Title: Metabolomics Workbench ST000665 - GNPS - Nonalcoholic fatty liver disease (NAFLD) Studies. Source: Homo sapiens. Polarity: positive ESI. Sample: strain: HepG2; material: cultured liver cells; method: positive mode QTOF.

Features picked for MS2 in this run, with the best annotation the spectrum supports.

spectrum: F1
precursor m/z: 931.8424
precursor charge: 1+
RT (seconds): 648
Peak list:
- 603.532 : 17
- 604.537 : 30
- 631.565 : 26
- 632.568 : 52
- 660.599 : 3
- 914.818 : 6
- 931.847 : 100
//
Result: The ion is C58H111N2O6+. Another ion of the same compound would help confirm this. Estimated probability 0.96.
Annotated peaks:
  914.818: C58H108NO6+ (NH3 lost)
  931.847: precursor

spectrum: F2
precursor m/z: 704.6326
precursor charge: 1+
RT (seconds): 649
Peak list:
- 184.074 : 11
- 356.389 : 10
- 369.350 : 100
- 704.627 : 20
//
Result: cholesteryl ester; CE 21:4; C48H78O2; [M+NH4]+.
Annotated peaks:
  356.389: C23H50NO+
  369.350: C27H45+
  704.627: precursor

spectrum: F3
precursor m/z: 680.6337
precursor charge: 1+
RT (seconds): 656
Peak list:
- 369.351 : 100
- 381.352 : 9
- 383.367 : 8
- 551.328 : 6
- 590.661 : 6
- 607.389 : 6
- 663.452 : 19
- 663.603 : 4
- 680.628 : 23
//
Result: Lipid: CE 19:2 (C46H78O2, [M+NH4]+).
Annotated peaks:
  369.351: C27H45+
  381.352: C28H45+
  383.367: C28H47+
  680.628: precursor

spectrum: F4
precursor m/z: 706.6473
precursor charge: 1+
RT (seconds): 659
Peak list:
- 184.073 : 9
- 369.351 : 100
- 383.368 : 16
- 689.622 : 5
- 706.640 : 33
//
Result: [M+NH4]+ of CE 21:3, C48H80O2 (rule-based lipid annotation).
Annotated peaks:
  369.351: C27H45+
  383.368: C28H47+
  689.622: C48H81O2+ (NH3 lost)

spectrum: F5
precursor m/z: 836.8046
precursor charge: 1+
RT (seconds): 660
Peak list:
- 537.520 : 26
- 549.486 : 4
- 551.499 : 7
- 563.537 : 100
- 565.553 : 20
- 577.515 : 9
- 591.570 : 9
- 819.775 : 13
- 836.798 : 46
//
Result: Tentative composition C53H106NO5+.
Annotated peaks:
  563.537: C37H71O3+
  565.553: C37H73O3+
  591.570: C39H75O3+
  819.775: C53H103O5+ (NH3 lost)
  836.798: precursor
